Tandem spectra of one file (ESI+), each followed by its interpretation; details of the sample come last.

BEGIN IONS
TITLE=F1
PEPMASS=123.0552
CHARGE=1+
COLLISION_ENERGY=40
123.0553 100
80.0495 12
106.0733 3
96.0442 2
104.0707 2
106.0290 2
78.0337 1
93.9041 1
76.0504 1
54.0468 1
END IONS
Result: [M+H]+ of C6H6N2O: Nicotinamide, NC(=O)c1cccnc1. Likely class: Pyridines and derivatives. (p = 0.91). Retention 10.1 min.
Peaks:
- 78.0337: C5H4N+ (loss of CH3NO)
- 80.0495: C5H6N+ (loss of HNCO)
- 96.0442: C5H6NO+ (loss of HCN)
- 106.0290: C6H4NO+ (loss of NH3)
- 123.0553: C6H7N2O+ precursor
Chance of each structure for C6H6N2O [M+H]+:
- Nicotinamide, NC(=O)c1cccnc1 (91%)
- none of these (9%)

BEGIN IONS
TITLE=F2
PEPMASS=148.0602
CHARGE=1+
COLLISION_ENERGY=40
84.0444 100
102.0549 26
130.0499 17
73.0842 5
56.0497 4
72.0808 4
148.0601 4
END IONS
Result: [M+H]+ of glutamic acid (C5H9NO4); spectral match. NC(CCC(=O)O)C(=O)O. Retention 10.1 min.
Peaks:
- 56.0497: C3H6N+ (loss of C2H4O4)
- 84.0444: C4H6NO+ (loss of CH2O2 + H2O)
- 102.0549: C4H8NO2+ (loss of CH2O2)
- 130.0499: C5H8NO3+ (loss of H2O)
- 148.0601: C5H10NO4+ precursor

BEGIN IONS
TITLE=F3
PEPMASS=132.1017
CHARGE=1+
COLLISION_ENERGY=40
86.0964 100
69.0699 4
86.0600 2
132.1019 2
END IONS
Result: Likely formula C6H13NO2 ([M+H]+, ion C6H14NO2+). (p = 0.99). Retention 10.2 min.
Peaks:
- 86.0964: C5H12N+ (loss of CH2O2)
- 132.1019: C6H14NO2+ precursor
Chance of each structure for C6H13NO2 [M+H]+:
- 2-(propylamino)propanoic acid, CCCNC(C)C(=O)O (10%)
- Leucine, CC(C)CC(N)C(=O)O (9%)
- none of these (81%)

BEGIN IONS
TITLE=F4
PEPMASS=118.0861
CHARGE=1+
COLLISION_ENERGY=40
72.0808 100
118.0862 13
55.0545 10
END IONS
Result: Ion formula C5H12NO2+; adduct and structure open. Likely class: Carboxylic acids and derivatives. (p = 1.00). Retention 10.2 min.
Peaks:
- 55.0545: C4H7+ (loss of CH5NO2)
- 72.0808: C4H10N+ (loss of CH2O2)
- 118.0862: C5H12NO2+ precursor

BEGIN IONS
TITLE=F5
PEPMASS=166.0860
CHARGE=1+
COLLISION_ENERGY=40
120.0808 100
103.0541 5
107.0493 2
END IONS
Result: [M+H]+ of C9H11NO2: Phenylalanine, NC(Cc1ccccc1)C(=O)O. (p = 0.94). Retention 10.2 min.
Peaks:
- 103.0541: C8H7+ (loss of CH5NO2)
- 120.0808: C8H10N+ phenylalanine immonium
Chance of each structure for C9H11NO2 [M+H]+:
- Phenylalanine, NC(Cc1ccccc1)C(=O)O (94%)
- none of these (6%)

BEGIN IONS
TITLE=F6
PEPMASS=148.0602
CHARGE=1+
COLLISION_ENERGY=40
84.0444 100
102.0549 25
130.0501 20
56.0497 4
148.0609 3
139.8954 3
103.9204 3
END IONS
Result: [M+H]+ of C5H9NO4: glutamic acid, NC(CCC(=O)O)C(=O)O. (p = 0.93). Retention 10.3 min.
Peaks:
- 56.0497: C3H6N+ (loss of C2H4O4)
- 84.0444: C4H6NO+ (loss of CH2O2 + H2O)
- 102.0549: C4H8NO2+ (loss of CH2O2)
- 130.0501: C5H8NO3+ (loss of H2O)
- 148.0609: C5H10NO4+ precursor
Chance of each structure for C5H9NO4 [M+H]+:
- glutamic acid, NC(CCC(=O)O)C(=O)O (93%)
- none of these (7%)

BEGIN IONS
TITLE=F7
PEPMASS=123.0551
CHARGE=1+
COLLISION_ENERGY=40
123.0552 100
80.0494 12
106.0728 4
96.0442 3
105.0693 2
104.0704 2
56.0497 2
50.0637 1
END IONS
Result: [M+H]+ of C6H6N2O: Nicotinamide, NC(=O)c1cccnc1. (p = 0.93). Retention 10.3 min.
Peaks:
- 56.0497: C3H6N+ (loss of C3HNO)
- 80.0494: C5H6N+ (loss of HNCO)
- 96.0442: C5H6NO+ (loss of HCN)
- 123.0552: C6H7N2O+ precursor
Chance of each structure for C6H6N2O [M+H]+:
- Nicotinamide, NC(=O)c1cccnc1 (93%)
- none of these (7%)

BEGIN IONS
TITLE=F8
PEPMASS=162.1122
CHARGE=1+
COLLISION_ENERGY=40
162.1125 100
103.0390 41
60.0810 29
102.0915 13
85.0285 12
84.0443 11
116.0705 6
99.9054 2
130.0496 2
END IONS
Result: Ion formula C7H16NO3+; adduct and structure open. (p = 1.00). Retention 10.3 min.
Peaks:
- 60.0810: C3H10N+ (loss of C4H6O3)
- 84.0443: C4H6NO+ (loss of C3H10O2)
- 85.0285: C4H5O2+ (loss of C3H11NO)
- 102.0915: C5H12NO+ (loss of C2H4O2)
- 103.0390: C4H7O3+ (loss of C3H9N)
- 116.0705: C5H10NO2+ (loss of C2H6O)
- 162.1125: C7H16NO3+ precursor

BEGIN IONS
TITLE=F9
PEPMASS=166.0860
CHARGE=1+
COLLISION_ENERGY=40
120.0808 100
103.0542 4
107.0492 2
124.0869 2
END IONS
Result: [M+H]+ of Phenylalanine (C9H11NO2); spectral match. NC(Cc1ccccc1)C(=O)O. Retention 10.4 min.
Peaks:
- 103.0542: C8H7+ (loss of CH5NO2)
- 107.0492: C7H7O+ (loss of C2H5NO)
- 120.0808: C8H10N+ (loss of CH2O2)

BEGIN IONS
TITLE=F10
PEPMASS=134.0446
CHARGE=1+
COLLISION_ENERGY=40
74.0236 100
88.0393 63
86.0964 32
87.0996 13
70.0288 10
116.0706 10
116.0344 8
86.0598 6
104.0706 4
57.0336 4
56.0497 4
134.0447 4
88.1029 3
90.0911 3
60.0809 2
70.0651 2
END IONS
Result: [M+H]+ of C4H7NO4: Aspartic acid, NC(CC(=O)O)C(=O)O. (p = 0.92). Retention 10.4 min.
Peaks:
- 56.0497: C3H6N+ (loss of CH2O4)
- 57.0336: C3H5O+ (loss of CH3NO3)
- 70.0288: C3H4NO+ (loss of CH2O2 + H2O)
- 74.0236: C2H4NO2+ (loss of C2H4O2)
- 88.0393: C3H6NO2+ (loss of CH2O2)
- 116.0344: C4H6NO3+ (loss of H2O)
- 134.0447: C4H8NO4+ precursor
Chance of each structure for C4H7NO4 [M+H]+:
- Aspartic acid, NC(CC(=O)O)C(=O)O (92%)
- none of these (8%)

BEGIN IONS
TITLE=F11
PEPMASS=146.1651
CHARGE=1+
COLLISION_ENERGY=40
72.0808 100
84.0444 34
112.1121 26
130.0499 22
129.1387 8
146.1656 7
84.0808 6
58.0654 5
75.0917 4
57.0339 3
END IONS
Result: [M+H]+ of C7H19N3: spermidine, NCCCCNCCCN. (p = 0.91). Retention 10.4 min.
Peaks:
- 58.0654: C3H8N+ (loss of C4H12N2)
- 72.0808: C4H10N+ (loss of C3H10N2)
- 129.1387: C7H17N2+ (loss of NH3)
- 146.1656: C7H20N3+ precursor
Chance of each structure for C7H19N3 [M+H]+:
- spermidine, NCCCCNCCCN (91%)
- none of these (9%)

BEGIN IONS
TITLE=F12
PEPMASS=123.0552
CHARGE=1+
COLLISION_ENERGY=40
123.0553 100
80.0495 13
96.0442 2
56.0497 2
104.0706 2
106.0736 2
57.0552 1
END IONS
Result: [M+H]+ of C6H6N2O: Nicotinamide, NC(=O)c1cccnc1. Likely class: Pyridines and derivatives. (p = 0.92). Retention 10.5 min.
Peaks:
- 56.0497: C3H6N+ (loss of C3HNO)
- 80.0495: C5H6N+ (loss of HNCO)
- 96.0442: C5H6NO+ (loss of HCN)
- 123.0553: C6H7N2O+ precursor
Chance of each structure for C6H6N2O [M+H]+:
- Nicotinamide, NC(=O)c1cccnc1 (92%)
- none of these (8%)

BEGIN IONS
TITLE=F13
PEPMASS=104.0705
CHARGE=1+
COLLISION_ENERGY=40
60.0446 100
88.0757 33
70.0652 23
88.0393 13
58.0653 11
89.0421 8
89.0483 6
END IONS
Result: Likely formula C4H9NO2 ([M+H]+, ion C4H10NO2+). (p = 0.76). Retention 10.5 min.
Peaks:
- 58.0653: C3H8N+ (loss of CH2O2)
- 60.0446: C2H6NO+ (loss of C2H4O)
- 88.0393: C3H6NO2+ (loss of CH4)

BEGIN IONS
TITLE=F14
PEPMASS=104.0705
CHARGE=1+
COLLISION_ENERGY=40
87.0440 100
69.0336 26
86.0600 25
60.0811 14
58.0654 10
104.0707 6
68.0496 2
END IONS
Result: gamma-Aminobutyric acid, C4H9NO2, [M+H]+, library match (level 2). SMILES NCCCC(=O)O The isomer 3-aminoisobutanoic acid (CC(CN)C(=O)O) fits about as well. Retention 10.6 min.
Peaks:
- 60.0811: C3H10N+ (loss of CO2)
- 68.0496: C4H6N+ (loss of 2 H2O)
- 69.0336: C4H5O+ (loss of H2O + NH3)
- 86.0600: C4H8NO+ (loss of H2O)
- 87.0440: C4H7O2+ (loss of NH3)
- 104.0707: C4H10NO2+ precursor

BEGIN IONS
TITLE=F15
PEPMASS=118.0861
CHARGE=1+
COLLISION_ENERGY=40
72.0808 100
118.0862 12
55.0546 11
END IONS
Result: Ion formula C5H12NO2+; adduct and structure open. (p = 1.00). Retention 10.6 min.
Peaks:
- 55.0546: C4H7+ (loss of CH5NO2)
- 72.0808: C4H10N+ (loss of CH2O2)
- 118.0862: C5H12NO2+ precursor

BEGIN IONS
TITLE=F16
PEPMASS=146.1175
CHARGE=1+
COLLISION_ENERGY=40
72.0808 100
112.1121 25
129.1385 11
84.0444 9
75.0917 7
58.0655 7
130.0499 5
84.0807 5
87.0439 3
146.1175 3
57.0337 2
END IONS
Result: Ion formula C7H16NO2+; adduct and structure open. (p = 1.00). Retention 10.6 min.
Peaks:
- 58.0655: C3H8N+ (loss of C4H8O2)
- 72.0808: C4H10N+ (loss of C3H6O2)
- 84.0444: C4H6NO+ (loss of C3H10O)
- 84.0807: C5H10N+ (loss of C2H6O2)
- 146.1175: C7H16NO2+ precursor

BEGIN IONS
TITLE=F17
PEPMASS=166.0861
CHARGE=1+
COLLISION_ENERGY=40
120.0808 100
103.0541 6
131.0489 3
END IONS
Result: [M+H]+ of C9H11NO2: Phenylalanine, NC(Cc1ccccc1)C(=O)O. (p = 0.94). Retention 10.6 min.
Peaks:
- 103.0541: C8H7+ (loss of CH5NO2)
- 120.0808: C8H10N+ phenylalanine immonium
Chance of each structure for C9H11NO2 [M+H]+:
- Phenylalanine, NC(Cc1ccccc1)C(=O)O (94%)
- none of these (6%)

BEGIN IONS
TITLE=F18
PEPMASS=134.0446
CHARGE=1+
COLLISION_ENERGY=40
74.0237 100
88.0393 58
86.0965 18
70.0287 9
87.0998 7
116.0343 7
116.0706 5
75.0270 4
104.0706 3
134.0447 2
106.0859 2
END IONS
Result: [M+H]+ of C4H7NO4: Aspartic acid, NC(CC(=O)O)C(=O)O. (p = 0.94). Retention 10.6 min.
Peaks:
- 70.0287: C3H4NO+ (loss of CH2O2 + H2O)
- 74.0237: C2H4NO2+ (loss of C2H4O2)
- 88.0393: C3H6NO2+ (loss of CH2O2)
- 116.0343: C4H6NO3+ (loss of H2O)
- 134.0447: C4H8NO4+ precursor
Chance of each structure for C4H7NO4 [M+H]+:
- Aspartic acid, NC(CC(=O)O)C(=O)O (94%)
- none of these (6%)

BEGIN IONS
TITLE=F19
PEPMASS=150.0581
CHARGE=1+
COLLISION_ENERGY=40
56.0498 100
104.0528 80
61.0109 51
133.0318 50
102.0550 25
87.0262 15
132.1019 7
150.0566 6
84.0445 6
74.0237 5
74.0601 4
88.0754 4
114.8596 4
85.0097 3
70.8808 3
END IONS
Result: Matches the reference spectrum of Methionine. Formula C5H11NO2S, ion [M+H]+, structure CSCCC(N)C(=O)O. Retention 10.6 min.
Peaks:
- 56.0498: C3H6N+ (loss of C2H6O2S)
- 61.0109: C2H5S+ (loss of C3H7NO2)
- 74.0237: C2H4NO2+ (loss of C3H8S)
- 74.0601: C3H8NO+ (loss of C2H4OS)
- 84.0445: C4H6NO+ (loss of CH6OS)
- 87.0262: C4H7S+ (loss of CH5NO2)
- 102.0550: C4H8NO2+ (loss of CH4S)
- 104.0528: C4H10NS+ (loss of CH2O2)
- 133.0318: C5H9O2S+ (loss of NH3)
- 150.0566: C5H12NO2S+ precursor

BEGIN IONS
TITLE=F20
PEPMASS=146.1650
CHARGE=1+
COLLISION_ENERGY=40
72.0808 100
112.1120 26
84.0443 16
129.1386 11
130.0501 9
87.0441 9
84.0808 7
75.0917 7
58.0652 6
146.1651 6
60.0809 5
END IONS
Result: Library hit: spermidine; C7H19N3; [M+H]+; C(CN)CCNCCCN. Retention 10.6 min.
Peaks:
- 58.0652: C3H8N+ (loss of C4H12N2)
- 72.0808: C4H10N+ (loss of C3H10N2)
- 75.0917: C3H11N2+ (loss of C4H9N)
- 129.1386: C7H17N2+ (loss of NH3)
- 146.1651: C7H20N3+ precursor

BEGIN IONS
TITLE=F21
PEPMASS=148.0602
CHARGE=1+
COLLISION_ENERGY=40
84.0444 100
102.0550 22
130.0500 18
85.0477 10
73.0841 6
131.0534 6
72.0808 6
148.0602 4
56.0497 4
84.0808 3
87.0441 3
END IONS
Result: Neutral formula C5H9NO4 ([M+H]+); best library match glutamic acid, SMILES NC(CCC(=O)O)C(=O)O. Retention 10.7 min.
Peaks:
- 56.0497: C3H6N+ (loss of C2H4O4)
- 84.0444: C4H6NO+ (loss of CH2O2 + H2O)
- 102.0550: C4H8NO2+ (loss of CH2O2)
- 130.0500: C5H8NO3+ (loss of H2O)
- 148.0602: C5H10NO4+ precursor

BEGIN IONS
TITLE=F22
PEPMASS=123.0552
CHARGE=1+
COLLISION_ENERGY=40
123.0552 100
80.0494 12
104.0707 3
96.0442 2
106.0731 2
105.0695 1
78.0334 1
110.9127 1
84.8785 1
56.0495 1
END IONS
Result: [M+H]+ of C6H6N2O: Nicotinamide, NC(=O)c1cccnc1. (p = 0.93). Retention 10.7 min.
Peaks:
- 56.0495: C3H6N+ (loss of C3HNO)
- 78.0334: C5H4N+ (loss of CH3NO)
- 80.0494: C5H6N+ (loss of HNCO)
- 96.0442: C5H6NO+ (loss of HCN)
- 123.0552: C6H7N2O+ precursor
Chance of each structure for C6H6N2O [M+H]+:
- Nicotinamide, NC(=O)c1cccnc1 (93%)
- none of these (7%)

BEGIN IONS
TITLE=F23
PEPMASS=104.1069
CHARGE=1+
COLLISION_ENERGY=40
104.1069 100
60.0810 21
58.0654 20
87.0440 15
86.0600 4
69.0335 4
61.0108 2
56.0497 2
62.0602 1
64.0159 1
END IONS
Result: [M]+ of C5H14NO: Choline, C[N+](C)(C)CCO. Likely class: Organonitrogen compounds. (p = 0.95). Retention 10.7 min.
Peaks:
- 56.0497: C3H6N+ (loss of C2H8O)
- 58.0654: C3H8N+ dimethyliminium
- 60.0810: C3H10N+ protonated trimethylamine
- 62.0602: C2H8NO+ (loss of C3H6)
- 104.1069: C5H14NO+ precursor
Chance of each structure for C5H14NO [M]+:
- Choline, C[N+](C)(C)CCO (95%)
- none of these (5%)

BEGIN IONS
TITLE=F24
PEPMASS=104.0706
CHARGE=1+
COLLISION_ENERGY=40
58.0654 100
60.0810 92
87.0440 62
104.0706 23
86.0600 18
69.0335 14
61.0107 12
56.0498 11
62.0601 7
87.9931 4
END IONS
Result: Likely formula C4H9NO2 ([M+H]+, ion C4H10NO2+). (p = 0.98). Retention 10.8 min.
Peaks:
- 56.0498: C3H6N+ (loss of CH4O2)
- 58.0654: C3H8N+ (loss of CH2O2)
- 60.0810: C3H10N+ (loss of CO2)
- 62.0601: C2H8NO+ (loss of C2H2O)
- 69.0335: C4H5O+ (loss of H2O + NH3)
- 86.0600: C4H8NO+ (loss of H2O)
- 87.0440: C4H7O2+ (loss of NH3)
- 104.0706: C4H10NO2+ precursor
Chance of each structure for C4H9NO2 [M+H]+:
- gamma-Aminobutyric acid, NCCCC(=O)O (30%)
- none of these (70%)

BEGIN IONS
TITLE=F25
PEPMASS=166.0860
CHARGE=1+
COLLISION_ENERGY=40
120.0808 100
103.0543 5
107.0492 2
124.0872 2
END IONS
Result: Level 2: Phenylalanine | C9H11NO2 | [M+H]+ | NC(Cc1ccccc1)C(=O)O. Retention 10.8 min.
Peaks:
- 103.0543: C8H7+ (loss of CH5NO2)
- 107.0492: C7H7O+ (loss of C2H5NO)
- 120.0808: C8H10N+ (loss of CH2O2)

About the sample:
Source: Mus musculus
Acquired on: Thermo Q Exactive Orbitrap
Study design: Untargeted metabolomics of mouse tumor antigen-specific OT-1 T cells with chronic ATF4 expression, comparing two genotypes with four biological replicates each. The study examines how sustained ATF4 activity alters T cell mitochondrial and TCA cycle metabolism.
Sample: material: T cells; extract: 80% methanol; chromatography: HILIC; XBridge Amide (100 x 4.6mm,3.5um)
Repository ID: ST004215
